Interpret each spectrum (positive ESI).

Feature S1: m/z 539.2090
data = [(108.044, 103, "C6H6NO+"), (109.029, 45, "C6H5O2+"), (126.055, 999, "C6H8NO2+"), (127.058, 41), (138.055, 220, "C7H8NO2+"), (150.055, 70, "C8H8NO2+"), (168.066, 916, "C8H10NO3+"), (169.069, 57), (186.076, 79, "C8H12NO4+"), (204.087, 96, "C8H14NO5+"), (210.076, 154, "C10H12NO4+"), (228.087, 271, "C10H14NO5+"), (318.119, 508, "C13H20NO8+"), (319.122, 59)]
Result: Likely formula C21H34N2O14 ([M+H]+, ion C21H35N2O14+). (p = 0.98). RT 0.6 min.
Structure candidates for C21H34N2O14 [M+H]+, most likely first: (DAG)(NAM)-None, CC(=O)NC1C(OC2C(CO)OC(O)C(NC(C)=O)C2OC(C)C(=O)O)OC(COC(C)=O)C(O)C1O 0.12; CC(=O)NC1C(O)OC(CO)C(OC2OC(COC(C)=O)C(O)C(OC(C)C(=O)O)C2NC(C)=O)C1O (in silico) 0.08; (NAG)(DAM)-None, CC(=O)NC1C(OC2C(COC(C)=O)OC(O)C(NC(C)=O)C2OC(C)C(=O)O)OC(CO)C(O)C1O 0.05; something else 0.75

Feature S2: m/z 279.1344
data = [(116.071, 779, "C5H10NO2+"), (120.081, 65, "C8H10N+"), (127.076, 53), (129.102, 79), (136.076, 636, "C8H10NO+"), (182.081, 100), (191.082, 80), (219.077, 60), (233.129, 82), (234.113, 64, "C13H16NO3+ (CH3NO lost)"), (261.087, 200), (261.151, 93), (262.108, 61, "C14H16NO4+ (NH3 lost)"), (279.134, 999, "C14H19N2O4+ (precursor)")]
Result: Level 3: C14H18N2O4 | [M+H]+ | tyrosyl-proline or isomer | NC(Cc1ccc(O)cc1)C(=O)N1CCCC1C(=O)O. RT 0.6 min.

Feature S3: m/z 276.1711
data = [(112.076, 14), (120.081, 45, "C8H10N+"), (129.102, 72), (130.065, 13), (136.076, 12), (173.129, 16), (175.087, 49, "C10H11N2O+"), (203.082, 46, "C11H11N2O2+ (C4H11N lost)"), (231.149, 103, "C14H19N2O+ (CH3NO lost)"), (235.108, 11), (259.144, 999, "C15H19N2O2+ (NH3 lost)"), (260.148, 90), (276.171, 608, "C15H22N3O2+ (precursor)")]
Result: Likely formula C15H21N3O2 ([M+H]+, ion C15H22N3O2+). (p = 0.72). RT 0.6 min.
Structure candidates for C15H21N3O2 [M+H]+, most likely first: 3-(4-aminobutyl)-6-benzylpiperazine-2,5-dione, NCCCCC1NC(=O)C(Cc2ccccc2)NC1=O 0.39; something else 0.61

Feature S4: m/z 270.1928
data = [(110.071, 9), (129.102, 9), (156.077, 8), (182.165, 10), (183.150, 36, "C10H19N2O+ (C2H5N3O lost)"), (210.160, 14), (211.144, 399, "C11H19N2O2+ (CH5N3 lost)"), (212.148, 27), (225.171, 10), (228.171, 11), (229.155, 13), (253.166, 136, "C12H21N4O2+ (NH3 lost)"), (254.170, 8), (270.193, 999, "C12H24N5O2+ (precursor)")]
Result: Likely formula C12H23N5O2 ([M+H]+, ion C12H24N5O2+). Class: Carboxylic acids and derivatives. (p = 0.99). RT 0.7 min.
Structure candidates for C12H23N5O2 [M+H]+, most likely first: cyclo(L-Leu-Arg), CC(C)CC1NC(=O)C(CCCNC(=N)N)NC1=O 0.42; CCC(C)C1NC(=O)C(CCCNC(=N)N)NC1=O (in silico) 0.04; something else 0.54

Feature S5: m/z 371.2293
data = [(129.066, 19, "C5H9N2O2+"), (129.102, 223), (130.086, 243, "C6H12NO2+"), (139.123, 70, "C8H15N2+"), (147.113, 363, "C6H15N2O2+"), (148.116, 13), (175.119, 23, "C6H15N4O2+"), (197.129, 141, "C10H17N2O2+"), (225.124, 21, "C11H17N2O3+"), (260.197, 14), (270.182, 20, "C13H24N3O3+"), (339.130, 19), (354.202, 15, "C17H28N3O5+ (NH3 lost)"), (371.229, 999, "C17H31N4O5+ (precursor)")]
Result: Likely formula C17H30N4O5 ([M+H]+, ion C17H31N4O5+). (p = 0.96). RT 0.7 min.
Structure candidates for C17H30N4O5 [M+H]+, most likely first: Pyroglutamylisoleucyllysine, CCC(C)C(NC(=O)C1CCC(=O)N1)C(=O)NC(CCCCN)C(=O)O 0.24; PyroGlu-Leu-Lys, CC(C)CC(NC(=O)C1CCC(=O)N1)C(=O)NC(CCCCN)C(=O)O 0.18; something else 0.58

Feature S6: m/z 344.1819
data = [(102.055, 183, "C4H8NO2+"), (127.087, 88, "C6H11N2O+"), (148.061, 242, "C5H10NO4+"), (169.134, 223, "C9H17N2O+"), (183.113, 169, "C9H15N2O2+"), (197.092, 549, "C9H13N2O3+"), (197.129, 112, "C10H17N2O2+"), (199.108, 909, "C9H15N2O3+"), (227.103, 999, "C10H15N2O4+"), (229.119, 507, "C10H17N2O4+"), (231.098, 81, "C9H15N2O5+"), (247.111, 113), (247.129, 137, "C10H19N2O5+ (C5H7NO lost)"), (344.182, 344, "C15H26N3O6+ (precursor)")]
Result: Likely formula C15H25N3O6 ([M+H]+, ion C15H26N3O6+). (p = 1.00). RT 0.7 min.
Structure candidates for C15H25N3O6 [M+H]+, most likely first: Pro-Glu-Val, CC(C)C(NC(=O)C(CCC(=O)O)NC(=O)C1CCCN1)C(=O)O 0.43; something else 0.57

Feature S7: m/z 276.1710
data = [(112.076, 17), (113.964, 17), (118.050, 23), (120.081, 49, "C8H10N+"), (128.107, 33), (129.102, 91), (175.087, 55, "C10H11N2O+"), (193.930, 33), (203.082, 44, "C11H11N2O2+ (C4H11N lost)"), (211.941, 20), (231.150, 108, "C14H19N2O+ (CH3NO lost)"), (259.145, 999, "C15H19N2O2+ (NH3 lost)"), (260.148, 93), (276.171, 638, "C15H22N3O2+ (precursor)")]
Result: Likely formula C15H21N3O2 ([M+H]+, ion C15H22N3O2+). (p = 0.71). RT 0.7 min.
Structure candidates for C15H21N3O2 [M+H]+, most likely first: 3-(4-aminobutyl)-6-benzylpiperazine-2,5-dione, NCCCCC1NC(=O)C(Cc2ccccc2)NC1=O 0.39; something else 0.61

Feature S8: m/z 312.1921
data = [(116.071, 250, "C5H10NO2+"), (169.134, 999, "C9H17N2O+"), (170.137, 55), (180.088, 22), (192.102, 34), (197.129, 594, "C10H17N2O2+"), (198.132, 36), (215.139, 66, "C10H19N2O3+ (C5H7NO lost)"), (266.139, 17), (294.182, 32), (312.192, 44, "C15H26N3O4+ (precursor)")]
Result: Composition C15H26N3O4+; not identified further. (p = 1.00). RT 0.7 min.

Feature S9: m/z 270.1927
data = [(182.165, 14), (183.149, 34, "C10H19N2O+ (C2H5N3O lost)"), (210.160, 18, "C11H20N3O+ (CH4N2O lost)"), (211.144, 398, "C11H19N2O2+ (CH5N3 lost)"), (212.148, 24), (225.171, 6), (228.171, 10), (253.166, 140, "C12H21N4O2+ (NH3 lost)"), (254.170, 9), (270.193, 999, "C12H24N5O2+ (precursor)")]
Result: Likely formula C12H23N5O2 ([M+H]+, ion C12H24N5O2+). (p = 0.99). RT 0.7 min.
Structure candidates for C12H23N5O2 [M+H]+, most likely first: cyclo(L-Leu-Arg), CC(C)CC1NC(=O)C(CCCNC(=N)N)NC1=O 0.43; CCC(C)C1NC(=O)C(CCCNC(=N)N)NC1=O (in silico) 0.04; something else 0.53

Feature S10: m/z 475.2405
data = [(129.102, 238), (130.050, 89, "C5H8NO3+"), (148.061, 152, "C5H10NO4+"), (185.165, 564, "C10H21N2O+"), (201.124, 127, "C9H17N2O3+"), (213.160, 218, "C11H21N2O2+"), (215.139, 89, "C10H19N2O3+"), (217.082, 209, "C8H13N2O5+"), (229.119, 198, "C10H17N2O4+"), (245.077, 144, "C9H13N2O6+"), (247.129, 138, "C10H19N2O5+"), (263.088, 999, "C9H15N2O7+"), (274.140, 131, "C11H20N3O5+"), (376.173, 129, "C15H26N3O8+ (C5H9NO lost)")]
Result: Likely formula C20H34N4O9 ([M+H]+, ion C20H35N4O9+). (p = 0.98). RT 0.8 min.

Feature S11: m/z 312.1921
data = [(110.071, 11), (116.071, 247, "C5H10NO2+"), (146.096, 10), (156.077, 26), (169.134, 999, "C9H17N2O+"), (170.137, 41), (192.102, 39), (197.129, 592, "C10H17N2O2+"), (198.132, 33), (215.139, 54, "C10H19N2O3+ (C5H7NO lost)"), (266.139, 18), (276.123, 10), (294.182, 20), (312.192, 31, "C15H26N3O4+ (precursor)")]
Result: Composition C15H26N3O4+; not identified further. Class: Carboxylic acids and derivatives. (p = 1.00). RT 0.8 min.

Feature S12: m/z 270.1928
data = [(182.165, 13), (183.113, 7), (183.149, 34, "C10H19N2O+ (C2H5N3O lost)"), (210.160, 18, "C11H20N3O+ (CH4N2O lost)"), (211.109, 7), (211.144, 388, "C11H19N2O2+ (CH5N3 lost)"), (212.148, 20), (225.171, 6), (228.171, 9), (253.166, 140, "C12H21N4O2+ (NH3 lost)"), (254.170, 9), (270.193, 999, "C12H24N5O2+ (precursor)")]
Result: Likely formula C12H23N5O2 ([M+H]+, ion C12H24N5O2+). (p = 0.99). RT 0.8 min.
Structure candidates for C12H23N5O2 [M+H]+, most likely first: cyclo(L-Leu-Arg), CC(C)CC1NC(=O)C(CCCNC(=N)N)NC1=O 0.43; CCC(C)C1NC(=O)C(CCCNC(=N)N)NC1=O (in silico) 0.04; something else 0.53

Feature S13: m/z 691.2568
data = [(144.081, 81, "C10H10N+"), (156.081, 67, "C11H10N+"), (202.086, 60, "C12H12NO2+"), (229.098, 999, "C13H13N2O2+"), (230.101, 73), (258.113, 71, "C15H16NO3+"), (271.108, 66, "C15H15N2O3+"), (276.124, 162, "C15H18NO4+"), (313.119, 85, "C17H17N2O4+"), (331.129, 116, "C17H19N2O5+"), (332.114, 271, "C17H18NO6+"), (349.140, 675, "C17H21N2O6+"), (350.144, 81), (511.193, 88, "C23H31N2O11+")]
Result: Likely formula C29H42N2O17 ([M+H]+, ion C29H43N2O17+). (p = 0.93). RT 0.9 min.

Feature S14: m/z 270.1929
data = [(118.086, 108, "C5H12NO2+"), (182.165, 13), (183.113, 382, "C9H15N2O2+ (C3H9N3 lost)"), (183.149, 34, "C10H19N2O+ (C2H5N3O lost)"), (184.116, 27), (210.160, 25, "C11H20N3O+ (CH4N2O lost)"), (211.108, 29), (211.144, 383, "C11H19N2O2+ (CH5N3 lost)"), (212.148, 24), (229.119, 187), (230.122, 15), (253.166, 138, "C12H21N4O2+ (NH3 lost)"), (254.170, 11), (270.193, 999, "C12H24N5O2+ (precursor)")]
Result: Likely formula C12H23N5O2 ([M+H]+, ion C12H24N5O2+). Class: Carboxylic acids and derivatives. (p = 0.96). RT 0.9 min.
Structure candidates for C12H23N5O2 [M+H]+, most likely first: cyclo(L-Leu-Arg), CC(C)CC1NC(=O)C(CCCNC(=N)N)NC1=O 0.50; CCC(C)C1NC(=O)C(CCCNC(=N)N)NC1=O (in silico) 0.06; something else 0.44

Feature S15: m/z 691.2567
data = [(144.081, 101, "C10H10N+"), (188.071, 92, "C11H10NO2+"), (202.087, 77, "C12H12NO2+"), (217.098, 67, "C12H13N2O2+"), (229.098, 999, "C13H13N2O2+"), (230.101, 80), (276.124, 190, "C15H18NO4+"), (296.092, 63, "C17H14NO4+"), (313.119, 76, "C17H17N2O4+"), (331.129, 156, "C17H19N2O5+"), (332.114, 262, "C17H18NO6+"), (349.140, 689, "C17H21N2O6+"), (350.144, 67), (511.194, 90, "C23H31N2O11+")]
Result: Likely formula C29H42N2O17 ([M+H]+, ion C29H43N2O17+). (p = 0.93). RT 0.9 min.

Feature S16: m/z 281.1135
data = [(120.081, 999, "C8H10N+"), (121.084, 40), (130.065, 34, "C9H8N+"), (136.076, 61), (149.060, 29, "C9H9O2+"), (165.055, 31), (166.086, 756, "C9H12NO2+"), (167.090, 42), (182.081, 49), (189.103, 89), (218.081, 63), (235.108, 959, "C12H15N2O3+ (CH2O2 lost)"), (236.112, 76), (281.114, 203, "C13H17N2O5+ (precursor)")]
Result: C13H16N2O5, [M+H]+: Asp-Phe or an isomer (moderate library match). c1(CC(NC(=O)C(N)CC(=O)O)C(=O)O)ccccc1. RT 1.1 min.

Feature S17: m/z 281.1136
data = [(120.081, 982, "C8H10N+"), (121.084, 43), (130.065, 37, "C9H8N+"), (131.049, 19, "C9H7O+"), (149.060, 21, "C9H9O2+"), (166.086, 782, "C9H12NO2+"), (167.090, 39), (182.081, 34), (189.102, 87), (217.097, 21, "C12H13N2O2+ (CH2O2 + H2O lost)"), (218.081, 74), (235.108, 999, "C12H15N2O3+ (CH2O2 lost)"), (236.112, 69), (281.114, 205, "C13H17N2O5+ (precursor)")]
Result: Level 3: C13H16N2O5 | [M+H]+ | Asp-Phe or isomer | NC(CC(=O)O)C(=O)NC(Cc1ccccc1)C(=O)O. RT 1.2 min.

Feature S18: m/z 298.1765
data = [(100.076, 24), (136.062, 52), (167.082, 47, "C8H11N2O2+"), (167.155, 999, "C10H19N2+"), (168.158, 55), (195.149, 867, "C11H19N2O+"), (196.153, 57), (201.124, 346, "C9H17N2O3+ (C5H7NO lost)"), (202.127, 24), (211.145, 39), (223.144, 681, "C12H19N2O2+ (C2H5NO2 lost)"), (224.148, 59), (280.166, 13), (298.177, 757, "C14H24N3O4+ (precursor)")]
Result: Ion formula probably C14H24N3O4+. (p = 0.52). RT 1.4 min.

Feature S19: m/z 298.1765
data = [(110.072, 43, "C5H8N3+"), (136.062, 49), (136.076, 40), (167.082, 44, "C8H11N2O2+"), (167.155, 999, "C10H19N2+"), (168.158, 55), (195.149, 798, "C11H19N2O+"), (196.153, 48), (201.124, 363, "C9H17N2O3+ (C5H7NO lost)"), (211.145, 39), (223.145, 657, "C12H19N2O2+ (C2H5NO2 lost)"), (224.148, 58), (275.118, 54), (298.176, 785, "C14H24N3O4+ (precursor)")]
Result: Ion formula probably C14H24N3O4+. (p = 0.52). RT 1.5 min.

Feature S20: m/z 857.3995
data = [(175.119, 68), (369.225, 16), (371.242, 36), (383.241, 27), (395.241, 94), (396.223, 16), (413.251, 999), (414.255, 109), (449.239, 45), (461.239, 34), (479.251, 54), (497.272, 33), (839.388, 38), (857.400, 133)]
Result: Unassigned. RT 1.5 min.

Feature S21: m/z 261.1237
data = [(107.049, 67, "C7H7O+"), (113.060, 12), (128.107, 12), (131.070, 30), (136.076, 404, "C8H10NO+"), (137.079, 12), (147.044, 37, "C9H7O2+"), (154.074, 17), (155.082, 85, "C7H11N2O2+"), (188.107, 11, "C12H14NO+ (C2H3NO2 lost)"), (197.129, 54), (233.129, 106, "C13H17N2O2+ (CO lost)"), (243.134, 12), (261.124, 999, "C14H17N2O3+ (precursor)")]
Result: C14H16N2O3, [M+H]+: cyclo(tyrosyl-prolyl) or an isomer (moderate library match). c1cc(O)ccc1CC1N=C(O)C2CCCN2C1=O. RT 1.6 min.

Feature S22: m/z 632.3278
data = [(101.071, 90, "C4H9N2O+"), (129.102, 108), (173.056, 114, "C6H9N2O4+"), (190.082, 166, "C6H12N3O4+"), (283.104, 205, "C11H15N4O5+"), (301.115, 999, "C11H17N4O6+"), (302.118, 89), (355.162, 171), (372.188, 240), (383.156, 177), (400.183, 685), (468.246, 165), (485.272, 149), (513.268, 101, "C22H37N6O8+")]
Result: Likely formula C26H45N7O11 ([M+H]+, ion C26H46N7O11+). (p = 0.91). RT 1.6 min.

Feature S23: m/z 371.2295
data = [(127.087, 260, "C6H11N2O+"), (129.102, 999), (130.050, 117, "C5H8NO3+"), (147.077, 77, "C5H11N2O3+"), (148.061, 166, "C5H10NO4+"), (155.082, 459, "C7H11N2O2+"), (197.129, 195, "C10H17N2O2+"), (222.124, 266, "C11H16N3O2+"), (226.155, 105, "C11H20N3O2+"), (240.135, 931, "C11H18N3O3+"), (254.150, 156, "C12H20N3O3+"), (258.145, 277, "C11H20N3O4+"), (353.219, 71, "C17H29N4O4+ (H2O lost)"), (371.229, 501, "C17H31N4O5+ (precursor)")]
Result: Likely formula C17H30N4O5 ([M+H]+, ion C17H31N4O5+). Class: Polypeptides. (p = 0.97). RT 1.6 min.

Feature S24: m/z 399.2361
data = [(116.071, 22), (129.102, 27), (132.102, 15), (173.092, 15), (209.092, 35, "C10H13N2O3+"), (229.155, 18), (240.146, 25, "C10H18N5O2+"), (251.114, 60, "C11H15N4O3+"), (268.141, 108, "C11H18N5O3+"), (286.151, 622, "C11H20N5O4+"), (287.155, 39), (365.183, 14), (382.210, 15), (399.236, 999, "C17H31N6O5+ (precursor)")]
Result: Likely formula C17H30N6O5 ([M+H]+, ion C17H31N6O5+). (p = 0.97). RT 1.7 min.

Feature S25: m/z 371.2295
data = [(127.087, 210, "C6H11N2O+"), (129.102, 999), (130.050, 164, "C5H8NO3+"), (148.061, 285, "C5H10NO4+"), (155.082, 374, "C7H11N2O2+"), (183.113, 270, "C9H15N2O2+"), (197.129, 305, "C10H17N2O2+"), (211.108, 153, "C10H15N2O3+"), (222.124, 238, "C11H16N3O2+"), (239.103, 283, "C11H15N2O4+"), (240.135, 829, "C11H18N3O3+"), (254.150, 223, "C12H20N3O3+"), (258.145, 209, "C11H20N3O4+"), (371.230, 432, "C17H31N4O5+ (precursor)")]
Result: Composition C17H31N4O5+; not identified further. Class: Polypeptides. Possibly formed in the source. (p = 0.98). RT 1.7 min.

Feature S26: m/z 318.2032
data = [(116.071, 17, "C5H10NO2+"), (118.086, 33, "C5H12NO2+"), (128.107, 15), (129.102, 19), (132.102, 15, "C6H14NO2+"), (158.097, 40), (159.113, 104, "C7H15N2O2+"), (173.129, 999, "C8H17N2O2+"), (174.132, 55), (185.165, 10, "C10H21N2O+"), (187.108, 24), (201.124, 183), (202.127, 12), (231.171, 30, "C11H23N2O3+ (C3H5NO2 lost)")]
Result: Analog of Leucylvaline (CC(C)CC(N)C(=O)NC(C(=O)O)C(C)C); mass difference +87.0320, +C3H5NO2. 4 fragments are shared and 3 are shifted. So [M+H]+ of C14H27N3O5. Treat the relationship as a lead only. RT 1.9 min.

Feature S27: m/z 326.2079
data = [(116.071, 219, "C5H10NO2+"), (126.055, 14), (183.149, 999, "C10H19N2O+"), (184.153, 65), (195.113, 14), (211.144, 502, "C11H19N2O2+"), (212.148, 35), (229.155, 286, "C11H21N2O3+ (C5H7NO lost)"), (230.158, 21), (326.208, 142, "C16H28N3O4+ (precursor)")]
Result: Likely formula C16H27N3O4 ([M+H]+, ion C16H28N3O4+). (p = 0.99). RT 1.9 min.
Structure candidates for C16H27N3O4 [M+H]+, most likely first: Pro-Ile-Pro, CCC(C)C(NC(=O)C1CCCN1)C(=O)N1CCCC1C(=O)O 0.47; Pro-Leu-Pro, CC(C)CC(NC(=O)C1CCCN1)C(=O)N1CCCC1C(=O)O 0.14; something else 0.39

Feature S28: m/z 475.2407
data = [(102.055, 266, "C4H8NO2+"), (129.102, 556), (187.108, 330, "C8H15N2O3+"), (197.129, 320, "C10H17N2O2+"), (201.124, 459, "C9H17N2O3+"), (215.103, 617, "C9H15N2O4+"), (217.082, 277, "C8H13N2O5+"), (229.119, 591, "C10H17N2O4+"), (243.135, 823, "C11H19N2O4+"), (245.077, 999, "C9H13N2O6+"), (247.129, 344, "C10H19N2O5+"), (316.151, 235, "C13H22N3O6+"), (344.146, 540, "C14H22N3O7+"), (376.172, 398, "C15H26N3O8+ (C5H9NO lost)")]
Result: Likely formula C20H34N4O9 ([M+H]+, ion C20H35N4O9+). (p = 0.99). RT 2.0 min.

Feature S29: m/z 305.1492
data = [(112.076, 999, "C6H10NO+"), (113.079, 30), (116.071, 40), (128.107, 32), (146.097, 24), (158.118, 21), (162.092, 23), (208.097, 179, "C11H14NO3+ (C5H7NO lost)"), (259.144, 104, "C15H19N2O2+ (CH2O2 lost)"), (263.139, 123, "C14H19N2O3+ (C2H2O lost)"), (264.143, 37), (265.116, 59), (287.139, 39), (305.149, 487, "C16H21N2O4+ (precursor)")]
Result: Likely formula C16H20N2O4 ([M+H]+, ion C16H21N2O4+). Class: Carboxylic acids and derivatives. (p = 0.95). RT 2.1 min.
Structure candidates for C16H20N2O4 [M+H]+, most likely first: CC(=O)N1CCCC1C(=O)NC(Cc1ccccc1)C(=O)O 0.23; CC(=O)NC(Cc1ccccc1)C(=O)N1CCCC1C(=O)O 0.04; something else 0.73

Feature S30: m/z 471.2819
data = [(129.102, 55), (148.061, 50, "C5H10NO4+"), (183.149, 612, "C10H19N2O+"), (184.153, 41), (211.144, 999, "C11H19N2O2+"), (212.148, 78), (229.155, 36), (260.104, 30), (261.145, 206, "C11H21N2O5+"), (324.229, 119, "C17H30N3O3+"), (340.187, 30), (358.198, 881, "C16H28N3O6+"), (359.201, 104), (471.282, 431, "C22H39N4O7+ (precursor)")]
Result: Likely formula C22H38N4O7 ([M+H]+, ion C22H39N4O7+). (p = 1.00). RT 2.1 min.

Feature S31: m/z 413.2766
data = [(116.071, 48, "C5H10NO2+"), (129.102, 32), (167.082, 22), (169.134, 755, "C9H17N2O+"), (170.137, 40), (171.149, 44, "C9H19N2O+"), (187.108, 22), (197.129, 999, "C10H17N2O2+"), (198.132, 62), (199.144, 58, "C10H19N2O2+"), (211.144, 27), (217.155, 297, "C10H21N2O3+"), (296.197, 230, "C15H26N3O3+"), (413.276, 66, "C20H37N4O5+ (precursor)")]
Result: Likely formula C20H36N4O5 ([M+H]+, ion C20H37N4O5+). (p = 1.00). RT 2.2 min.
Structure candidates for C20H36N4O5 [M+H]+, most likely first: CC(C)C(NC(=O)C(NC(=O)C(NC(=O)C1CCCN1)C(C)C)C(C)C)C(=O)O (in silico) 0.19; something else 0.81

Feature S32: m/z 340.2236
data = [(116.071, 93, "C5H10NO2+"), (132.102, 255, "C6H14NO2+"), (166.087, 168, "C9H12NO2+"), (167.155, 999, "C10H19N2+"), (168.158, 70), (181.097, 318, "C9H13N2O2+"), (195.149, 873, "C11H19N2O+"), (196.153, 49), (197.129, 130, "C10H17N2O2+"), (209.092, 237, "C10H13N2O3+"), (223.144, 833, "C12H19N2O2+"), (224.148, 68), (243.171, 267, "C12H23N2O3+ (C5H7NO lost)"), (340.223, 268, "C17H30N3O4+ (precursor)")]
Result: Likely formula C17H29N3O4 ([M+H]+, ion C17H30N3O4+). (p = 0.98). RT 2.3 min.

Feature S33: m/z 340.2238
data = [(132.102, 59, "C6H14NO2+"), (153.139, 847, "C9H17N2+"), (154.142, 49), (167.154, 20), (181.097, 81, "C9H13N2O2+"), (181.134, 742, "C10H17N2O+"), (182.137, 48), (209.092, 70, "C10H13N2O3+"), (209.129, 999, "C11H17N2O2+"), (210.132, 74), (227.139, 20), (243.171, 210, "C12H23N2O3+ (C5H7NO lost)"), (244.174, 18), (340.224, 288, "C17H30N3O4+ (precursor)")]
Result: Likely formula C17H29N3O4 ([M+H]+, ion C17H30N3O4+). (p = 0.98). RT 2.4 min.

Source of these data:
Organism: Streptomyces sp. BK161
MS platform: Q Exactive
Run details: strain: Streptomyces sp. BK161; extract: methanol-water (1:1); material: culture supernatant; method: C18 reverse phase, positive mode, Q Exactive; medium: R2A
Data set: Populus trees 153 microbial isolates
